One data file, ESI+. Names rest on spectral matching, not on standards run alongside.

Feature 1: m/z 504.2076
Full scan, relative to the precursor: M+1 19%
70.0652;1390,72.0810;1277,84.0813;1147,86.0969;4634,94.0322;890,120.0805;1025,197.0809;10000 C10H13O4+,293.1386;5269 C16H21O5+,318.1814;991,464.1114;958
Annotation: Precursor ion composition C22H34NO12+; no structure assigned. Eluted at 10.1 min. Collision energy 30.

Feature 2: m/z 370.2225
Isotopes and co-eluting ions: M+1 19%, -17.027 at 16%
109.1013;413 C8H13+,153.0911;551 C9H13O2+,271.1696;2271 C18H23O2+ (CH9NO4 lost),289.1794;726 C18H25O3+ (CH7NO3 lost),307.1899;738 C18H27O4+ (CH5NO2 lost),317.1747;667 C19H25O4+ (2 H2O + NH3 lost),335.1855;10000 C19H27O5+ (H2O + NH3 lost),353.1961;313
Annotation: Tentative composition C19H32NO6+. Eluted at 10.2 min. Collision energy 30.

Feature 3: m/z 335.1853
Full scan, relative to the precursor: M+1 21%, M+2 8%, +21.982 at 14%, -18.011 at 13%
67.0544;1003 C5H7+,81.0705;644 C6H9+,91.0543;348 C7H7+,93.0703;702 C7H9+,95.0859;1204 C7H11+,105.0699;1192 C8H9+,107.0851;381 C8H11+,109.1015;2878 C8H13+,119.0855;1190 C9H11+,131.0860;431 C10H11+,133.1017;932 C10H13+,137.0965;1427 C9H13O+ (C10H14O4 lost),139.0760;348 C8H11O2+ (C11H16O3 lost),153.0911;1819 C9H13O2+ (C10H14O3 lost),191.1072;405 C12H15O2+ (C7H12O3 lost),225.1653;579,253.1599;1373 C18H21O+ (CH6O4 lost),271.1697;8018 C18H23O2+ (CH2O2 + H2O lost),277.1809;379 C17H25O3+ (C2H2O2 lost),289.1810;2363 C18H25O3+ (CH2O2 lost),307.1907;3813 C18H27O4+ (CO lost),335.1860;10000 C19H27O5+ precursor
Annotation: Ion formula C19H27O5+; adduct and structure open. Eluted at 10.2 min. Collision energy 30.

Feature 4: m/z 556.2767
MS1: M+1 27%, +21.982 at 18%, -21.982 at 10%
70.0651;2771,72.0807;1433,84.0811;1098,86.0970;5288 C5H12N+,116.0709;825,120.0809;10000 C8H10N+,132.1018;848 C6H14NO2+,136.0757;6211 C8H10NO+,177.1026;4741 C10H13N2O+,193.0974;8110 C10H13N2O2+,205.0975;1973 C11H13N2O2+,221.0924;4319 C11H13N2O3+,278.1137;4534 C13H16N3O4+,279.1710;2805 C15H23N2O3+,295.1431;927,330.2021;1526,336.1902;2029,380.1607;1110,397.1885;6587,425.1833;3950,538.2639;1521,556.2720;1267 C28H38N5O7+ precursor
Annotation: Tentative: Leu-enkephalin (C28H37N5O7, [M+H]+), CC(C)CC(NC(=O)C(Cc1ccccc1)NC(=O)CNC(=O)CNC(=O)C(N)Cc1ccc(O)cc1)C(=O)O, or a close isomer. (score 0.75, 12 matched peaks). Eluted at 10.2 min. Collision energy 30.

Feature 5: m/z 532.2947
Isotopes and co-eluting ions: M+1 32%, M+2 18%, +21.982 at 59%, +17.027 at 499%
70.0652;665 C4H8N+,86.0967;1050 C5H12N+,95.0859;614 C7H11+,126.0221;4719 C2H8NO3S+,157.1014;742 C12H13+,197.1324;770 C15H17+,208.0635;1084 C7H14NO4S+,209.1325;901 C16H17+,211.1482;898 C16H19+,223.1484;869 C17H19+,225.1637;863 C17H21+,227.1434;1030 C16H19O+,235.1489;1299 C18H19+,253.1587;951 C18H21O+,293.2265;663,317.2267;3132 C24H29+,335.2369;9165 C24H31O+ (C2H15NO7S lost),353.2480;2163 C24H33O2+ (C2H13NO6S lost),378.1743;937,460.2522;10000 C26H38NO4S+ (H8O4 lost),478.2627;9375 C26H40NO5S+ (3 H2O lost),496.2724;2637 C26H42NO6S+ (2 H2O lost)
Annotation: Ion C26H46NO8S+, likely [M+H]+ of C26H45NO8S; structure open. Eluted at 10.2 min. Collision energy 30.
Chance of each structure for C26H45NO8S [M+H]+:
  CC(CCC(=O)NCCS(=O)(=O)O)C1CCC2C3C(O)CC4C(O)C(O)CCC4(C)C3CC(O)C12C, p=9%
  CC(CCC(=O)NCCS(=O)(=O)O)C1CCC2(O)C3C(O)CC4CC(O)CC(O)C4(C)C3CCC12C, p=5%
  CC(CC(O)C(=O)NCCS(=O)(=O)O)C1CC(O)C2C3C(O)CC4CC(O)CCC4(C)C3CCC12C, p=5%
  CC(CCC(=O)NCCS(=O)(=O)O)C1CCC2C3C(O)C(O)C4CC(O)CCC4(C)C3CC(O)C12C (in silico), p=3%
  none of these, p=78%

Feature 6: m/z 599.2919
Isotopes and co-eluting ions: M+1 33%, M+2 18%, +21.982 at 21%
70.0653;10000 C4H8N+,72.0808;2184 C4H10N+,84.0451;483 C4H6NO+,84.0812;820 C5H10N+,86.0969;2593 C5H12N+,116.0704;840 C5H10NO2+,120.0807;939 C8H10N+,129.1024;919 C6H13N2O+,136.0764;458 C8H10NO+,157.0988;500,183.1496;2754 C10H19N2O+,211.1449;2852 C11H19N2O2+,228.0868;638 C10H14NO5+,246.0981;1639 C10H16NO6+,266.1514;525,284.1607;1074 C13H22N3O4+,326.2094;1771,355.1971;1901,371.1451;5483 C16H23N2O8+,440.2873;505,468.2826;1458 C24H40N2O7+•,484.2268;954
Annotation: Ion C27H43N4O11+, likely [M+H]+ of C27H42N4O11; structure open. Eluted at 10.2 min. Collision energy 30.

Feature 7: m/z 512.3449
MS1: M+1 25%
56.0499;1077 C3H6N+,70.0653;3428 C4H8N+,72.0808;3694 C4H10N+,84.0810;1416 C5H10N+,86.0971;10000 C5H12N+,104.1074;981 C5H14NO+,116.0708;1912 C5H10NO2+,120.0812;2537 C8H10N+,143.1183;1725 C7H15N2O+,171.1138;3210 C8H15N2O2+,181.0498;4487 C9H9O4+,208.2362;4395,229.1549;1284 C11H21N2O3+,243.0512;1098 C11H7N4O3+,284.1988;5361,324.1124;1070,343.4183;1103,397.2831;2791
Annotation: Ion C25H46N5O6+, likely [M+H]+ of C25H45N5O6; structure open. Eluted at 10.2 min. Collision energy 30.

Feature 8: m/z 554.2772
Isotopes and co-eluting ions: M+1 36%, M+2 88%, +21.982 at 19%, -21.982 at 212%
70.0652;1852 C4H8N+,72.0807;2073 C4H10N+,84.0812;772 C5H10N+,86.0970;2659 C5H12N+,110.0712;600,117.9955;570 C3H4NO2S+,120.0808;1044 C8H10N+,145.0281;1530 C9H5O2+,148.0039;10000,151.0858;589,177.0553;4180 C10H9O3+,209.9389;1249,213.1229;591,275.0204;714 C8H12NaO7S+,393.2386;2340,411.2521;2646,429.2627;7305 C24H38NaO5+ (C2H7NO3S lost),482.2335;1279,500.2436;1498,518.2539;4385,536.2617;4639,554.2760;7837 C26H45NNaO8S+ precursor
Annotation: Ion C26H45NNaO8S+, likely [M+Na]+ of C26H45NO8S; structure open. Likely class: Steroids and steroid derivatives. Eluted at 10.2 min. Collision energy 30.
Chance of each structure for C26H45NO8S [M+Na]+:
  CC(CCC(=O)NCCS(=O)(=O)O)C1CCC2C3C(O)C(O)C4CC(O)CCC4(C)C3CC(O)C12C (in silico), p=8%
  CC(CCC(=O)NCCS(=O)(=O)O)C1CCC2C3C(O)CC4C(O)C(O)CCC4(C)C3CC(O)C12C, p=4%
  none of these, p=88%

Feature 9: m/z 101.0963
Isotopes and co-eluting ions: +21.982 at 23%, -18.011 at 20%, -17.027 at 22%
55.0546;10000 C4H7+ (C2H6O lost),57.0703;1439 C4H9+ (C2H4O lost),59.0495;4478 C3H7O+ (C3H6 lost),61.0387;1182,83.0861;8701 C6H11+ (H2O lost),89.0026;1527,101.0962;1525 C6H13O+ precursor
Annotation: Ion C6H13O+, likely [M+H]+ of C6H12O; structure open. Eluted at 10.2 min. Collision energy 30.

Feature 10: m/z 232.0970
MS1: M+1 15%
91.0546;1449 C7H7+ (C6H7NO3 lost),158.0968;1555 C11H12N+ (C2H2O3 lost),186.0915;10000 C12H12NO+ (CH2O2 lost),232.0971;1136 C13H14NO3+ precursor
Annotation: Ion C13H14NO3+, likely [M+H]+ of C13H13NO3; structure open. Eluted at 10.3 min. Collision energy 30.

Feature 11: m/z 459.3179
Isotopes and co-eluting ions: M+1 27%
70.0653;1843 C4H8N+,70.9857;701,72.0809;819 C4H10N+,74.0600;2551 C3H8NO+,84.0813;1070 C5H10N+,86.0969;10000 C5H12N+,116.0706;806 C5H10NO2+,120.0805;859 C8H10N+,129.1025;867 C6H13N2O+,187.1448;2627 C9H19N2O2+,199.1811;3442 C11H23N2O+,215.1394;2273 C10H19N2O3+,227.1763;2172 C12H23N2O2+,233.1493;4797 C10H21N2O4+,245.1858;2189 C12H25N2O3+,285.1112;681,311.0928;949,328.2236;1904 C16H30N3O4+ (C6H13NO2 lost),420.9132;782,441.3082;867 C22H41N4O5+ (H2O lost)
Annotation: Ion C22H43N4O6+, likely [M+H]+ of C22H42N4O6; structure open. Eluted at 10.3 min. Collision energy 30.

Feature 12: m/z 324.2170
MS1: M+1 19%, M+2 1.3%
81.0703;616 C6H9+,86.0969;10000 C5H12N+,91.0547;2203 C7H7+,93.0703;969 C7H9+,105.0700;2351 C8H9+,109.0647;605 C7H9O+,119.0856;904 C9H11+,128.1071;519 C7H14NO+ (C11H16O3 lost),131.0857;2642 C10H11+ (C8H19NO4 lost),132.1020;7954 C6H14NO2+ (C12H16O2 lost),133.1013;9365 C10H13+ (C8H17NO4 lost),147.1170;4021 C11H15+ (C7H15NO4 lost),149.0961;1306 C10H13O+ (C8H17NO3 lost),151.0757;1196,151.1119;3809 C10H15O+ (C8H15NO3 lost),157.1011;569,175.1119;3545 C12H15O+ (C6H15NO3 lost),193.1226;4177 C12H17O2+ (C6H13NO2 lost),260.2009;2378 C17H26NO+ (CH2O2 + H2O lost),278.2115;3555 C17H28NO2+ (CH2O2 lost),306.2068;3142 C18H28NO3+ (H2O lost),324.2175;5205 C18H30NO4+ precursor
Annotation: Formula C18H29NO4, ion [M+H]+. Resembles JA-L-Ile (CCC=CCC1C(=O)CCC1CC(=O)NC(C(=O)O)C(C)CC) but not peak for peak; possibly an isomer. Eluted at 10.3 min. Collision energy 30.

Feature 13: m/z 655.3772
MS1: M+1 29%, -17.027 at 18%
70.0652;5493 C4H8N+,72.0807;2776 C4H10N+,84.0450;1827 C4H6NO+,84.0813;831 C5H10N+,86.0969;10000 C5H12N+,101.0710;1489 C4H9N2O+,120.0810;822 C8H10N+,129.1026;1235 C6H13N2O+,130.0499;3547 C5H8NO3+,147.0764;5815 C5H11N2O3+,175.0390;1267 C10H7O3+,183.1137;1375 C9H15N2O2+,200.1024;768 C8H14N3O3+,201.1237;879 C9H17N2O3+,207.0654;2234 C11H11O4+,212.1036;3794 C9H14N3O3+,260.1613;1992,280.1654;817 C14H22N3O3+,296.1985;1368 C17H28O4+•,325.1884;1725,471.2558;4233 C20H35N6O7+ (C9H16N2O2 lost),584.3386;1235
Annotation: Ion C29H51N8O9+, likely [M+H]+ of C29H50N8O9; structure open. Likely class: Polypeptides. Eluted at 10.3 min. Collision energy 30.

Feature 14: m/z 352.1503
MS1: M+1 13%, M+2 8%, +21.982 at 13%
70.0651;677 C4H8N+,72.0808;337,84.0813;1541 C5H10N+,86.0966;506 C5H12N+,164.0351;330,182.0452;2245 C8H8NO4+ (C8H14N2O2 lost),247.1079;10000 C13H15N2O3+ (C3H7NO3 lost),247.1372;414,310.1396;663 C14H20N3O5+ (C2H2O lost),334.1385;376,352.1467;1102 C16H22N3O6+ precursor
Annotation: Ion C16H22N3O6+, likely [M+H]+ of C16H21N3O6; structure open. Eluted at 10.3 min. Collision energy 30.

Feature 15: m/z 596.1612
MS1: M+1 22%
70.0651;807,72.0807;453,84.0812;466,86.0969;1552,120.0805;456,145.0286;2715 C9H5O2+,151.0394;445 C8H7O3+,177.0548;10000 C10H9O3+
Annotation: Ion formula C26H30NO15+; adduct and structure open. Eluted at 10.3 min. Collision energy 30.

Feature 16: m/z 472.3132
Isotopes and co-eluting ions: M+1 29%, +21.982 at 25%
70.0651;601 C4H8N+,74.9005;390,84.0813;786 C5H10N+,86.0969;10000 C5H12N+,141.1027;983 C7H13N2O+,153.9820;384,155.1184;1232 C8H15N2O+,183.1130;1610 C9H15N2O2+,200.1397;6631 C9H18N3O2+,214.1392;533,228.1345;5815 C10H18N3O3+,245.1862;2852 C12H25N2O3+,341.2187;2874 C16H29N4O4+ (C6H13NO2 lost),472.3078;3542
Annotation: Ion C22H42N5O6+, likely [M+H]+ of C22H41N5O6; structure open. Eluted at 10.3 min. Collision energy 30.

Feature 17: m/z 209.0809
91.0544;1470 C7H7+ (C4H6O4 lost),93.0340;2269 C6H5O+ (C5H8O3 lost),93.0705;1483 C7H9+ (C4H4O4 lost),102.8672;1154,106.0415;4993 C7H6O+•,121.0650;6265 C8H9O+ (C3H4O3 lost),125.0602;2910 C7H9O2+ (C4H4O2 lost),129.0832;1193,149.0600;10000 C9H9O2+ (C2H4O2 lost),153.0917;2705 C9H13O2+ (C2O2 lost),160.0815;1176,167.9775;2393,177.0557;4587 C10H9O3+ (CH4O lost),181.0861;3450 C10H13O3+ (CO lost),185.9878;2986,191.1069;1538,209.0799;2966 C11H13O4+ precursor
Annotation: Ion formula C11H13O4+; adduct and structure open. Eluted at 10.4 min. Collision energy 30.

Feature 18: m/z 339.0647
84.0534;416,109.0431;363,126.9064;390,164.0707;2180 C9H10NO2+ (C5H5NO4S lost),182.0817;2086 C9H12NO3+ (C5H3NO3S lost),190.0326;1825 C10H8NOS+ (C4H7NO5 lost),207.9990;457,236.0380;10000 C11H10NO3S+ (C3H5NO3 lost),282.0432;704 C12H12NO5S+ (C2H3NO lost),293.0598;765 C13H13N2O4S+ (CH2O2 lost),339.0640;5986 C14H15N2O6S+ precursor
Annotation: Ion C14H15N2O6S+, likely [M+H]+ of C14H14N2O6S; structure open. Eluted at 10.4 min. Collision energy 30.

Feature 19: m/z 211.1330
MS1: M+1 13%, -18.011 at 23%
55.0183;881 C3H3O+ (C9H16O2 lost),67.0544;1477 C5H7+ (C7H12O3 lost),79.0547;855 C6H7+ (C6H12O3 lost),81.0705;4680 C6H9+ (C6H10O3 lost),91.0547;2196 C7H7+ (C5H12O3 lost),95.0496;800 C6H7O+ (C6H12O2 lost),95.0860;864 C7H11+ (C5H8O3 lost),97.0651;1519 C6H9O+ (C6H10O2 lost),105.0700;2177 C8H9+ (C4H10O3 lost),107.0858;807 C8H11+ (C4H8O3 lost),109.0648;877 C7H9O+ (C5H10O2 lost),119.0857;2849 C9H11+ (C3H8O3 lost),121.1014;1804 C9H13+ (C3H6O3 lost),123.1169;2893 C9H15+ (C3H4O3 lost),129.0703;790 C10H9+ (C2H10O3 lost),133.1009;1061 C10H13+ (C2H6O3 lost),147.1170;10000 C11H15+ (CH2O2 + H2O lost),157.1015;2808 C12H13+ (3 H2O lost),165.1278;3442 C11H17O+ (CH2O2 lost),175.1122;3020 C12H15O+ (2 H2O lost),193.1222;1226 C12H17O2+ (H2O lost),211.1337;813 C12H19O3+ precursor
Annotation: Ion formula C12H19O3+; adduct and structure open. Eluted at 10.4 min. Collision energy 30.

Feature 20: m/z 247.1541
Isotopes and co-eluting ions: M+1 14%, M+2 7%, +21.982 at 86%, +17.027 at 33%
67.0544;1049 C5H7+ (C7H16O5 lost),81.8884;560,102.0013;633,107.0857;737 C8H11+ (C4H12O5 lost),119.0852;866 C9H11+ (C3H12O5 lost),147.1170;3091 C11H15+ (CH8O5 lost),157.1015;822 C12H13+ (H10O5 lost),165.1278;1333 C11H17O+ (CH6O4 lost),189.0987;618,211.1323;1260 C12H19O3+ (2 H2O lost),229.1209;1030,229.1437;10000 C12H21O4+ (H2O lost)
Annotation: Ion C12H23O5+, likely [M+H]+ of C12H22O5; structure open. Eluted at 10.4 min. Collision energy 30.
Chance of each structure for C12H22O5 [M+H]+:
  3-hydroxydodecanedioic acid, O=C(O)CCCCCCCCC(O)CC(=O)O, p=30%
  6-hydroxydodecanedioic acid, O=C(O)CCCCCC(O)CCCCC(=O)O, p=5%
  5-hydroxydodecanedioic acid, O=C(O)CCCCCCC(O)CCCC(=O)O, p=5%
  4-hydroxydodecanedioic acid, O=C(O)CCCCCCCC(O)CCC(=O)O (in silico), p=5%
  none of these, p=55%

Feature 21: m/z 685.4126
69.0700;356,70.0652;3650 C4H8N+,72.0809;779 C4H10N+,74.0602;394,86.0969;10000 C5H12N+,110.0712;2136 C5H8N3+,175.1195;527 C6H15N4O2+,183.1122;706 C9H15N2O2+,197.1288;485 C10H17N2O2+,200.1398;702 C9H18N3O2+,201.1246;409,211.1081;545 C10H15N2O3+,215.1390;2081 C10H19N2O3+,228.1345;2898 C10H18N3O3+,229.1556;4387 C11H21N2O3+,243.1342;925 C11H19N2O4+,330.2021;1584 C15H28N3O5+,341.2193;602 C16H29N4O4+,356.2164;677,409.2822;396,439.2571;1021 C23H37NO7+•,457.2660;2307 C21H37N4O7+
Annotation: Ion C32H57N6O10+, likely [M+H]+ of C32H56N6O10; structure open. Eluted at 10.4 min. Collision energy 30.

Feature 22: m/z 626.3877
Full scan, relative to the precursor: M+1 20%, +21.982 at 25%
64.9909;485,70.0652;3669 C4H8N+,72.0808;1644 C4H10N+,86.0969;3594 C5H12N+,113.9358;627,120.0809;781 C8H10N+,136.0765;613 C8H10NO+,145.0292;2065 C9H5O2+,177.0549;10000 C10H9O3+,181.0495;981 C9H9O4+,207.0656;2495 C11H11O4+,212.1031;3684 C9H14N3O3+,297.1925;2771 C14H25N4O3+,325.1882;1401 C15H25N4O4+,438.2709;1848 C21H36N5O5+ (C8H16N2O3 lost),551.3574;1377,626.3879;5381 C29H52N7O8+ precursor
Annotation: Ion C29H52N7O8+, likely [M+H]+ of C29H51N7O8; structure open. Eluted at 10.4 min. Collision energy 30.

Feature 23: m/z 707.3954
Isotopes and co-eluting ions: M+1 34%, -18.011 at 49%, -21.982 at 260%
70.0651;5513 C4H8N+,72.0807;3015 C4H10N+,84.0813;1945 C5H10N+,86.0969;5854 C5H12N+,110.0704;1405,120.0810;1949 C8H10N+,129.1019;1282 C6H13N2O+,246.0590;1135 C7H13NNaO7+,418.9947;1055,421.2456;1520,584.2645;963,707.3961;10000 C32H56N6NaO10+ precursor
Annotation: Ion C32H56N6NaO10+, likely [M+Na]+ of C32H56N6O10; structure open. Another ion of the same compound would help confirm this. Eluted at 10.4 min. Collision energy 30.

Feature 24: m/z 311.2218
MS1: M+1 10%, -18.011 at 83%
69.0700;1058 C5H9+,81.0702;2590 C6H9+,85.0651;1177 C5H9O+,91.0541;819 C7H7+,93.0704;1141 C7H9+,95.0857;873 C7H11+,99.0806;1816 C6H11O+,105.0702;1635 C8H9+,107.0858;1130 C8H11+,117.0700;782 C9H9+ (C9H22O4 lost),119.0854;1416 C9H11+ (C9H20O4 lost),133.1013;1154 C10H13+ (C8H18O4 lost),145.1013;1368 C11H13+ (C7H18O4 lost),147.1170;1256 C11H15+ (C7H16O4 lost),159.1171;907 C12H15+ (C6H16O4 lost),165.1281;1020 C11H17O+ (C7H14O3 lost),171.1159;941,235.1694;1726 C15H23O2+ (C3H8O2 lost),239.1801;990 C18H23+ (H8O4 lost),257.1897;1544 C18H25O+ (3 H2O lost),275.2008;10000 C18H27O2+ (2 H2O lost),293.2102;2605
Annotation: Ion formula C18H31O4+; adduct and structure open. Eluted at 10.4 min. Collision energy 30.

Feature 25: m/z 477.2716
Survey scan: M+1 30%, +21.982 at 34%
56.0498;378,70.0653;1250 C4H8N+,72.0807;718 C4H10N+,84.0814;458 C5H10N+,86.0969;2546 C5H12N+,101.0710;1296 C4H9N2O+,116.0707;5728 C5H10NO2+,120.0809;7441 C8H10N+,126.1293;391,142.1233;394,143.1184;369,177.0551;560 C10H9O3+,187.1442;9468 C9H19N2O2+,215.1393;6787 C10H19N2O3+,261.1605;375,263.1392;10000 C14H19N2O3+,317.1851;961,362.2077;3865 C19H28N3O4+ (C5H9NO2 lost)
Annotation: Ion C24H37N4O6+, likely [M+H]+ of C24H36N4O6; structure open. Eluted at 10.4 min. Collision energy 30.
Chance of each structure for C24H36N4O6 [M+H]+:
  CCC(C)C(NC(=O)C(N)C(C)O)C(=O)NC(Cc1ccccc1)C(=O)N1CCCC1C(=O)O (in silico), p=19%
  CC(C)CC(NC(=O)C(N)C(C)O)C(=O)NC(Cc1ccccc1)C(=O)N1CCCC1C(=O)O (in silico), p=3%
  none of these, p=78%

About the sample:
Mass spectrometer: Thermo Q Exactive Orbitrap
Run type: pooled QC
Sample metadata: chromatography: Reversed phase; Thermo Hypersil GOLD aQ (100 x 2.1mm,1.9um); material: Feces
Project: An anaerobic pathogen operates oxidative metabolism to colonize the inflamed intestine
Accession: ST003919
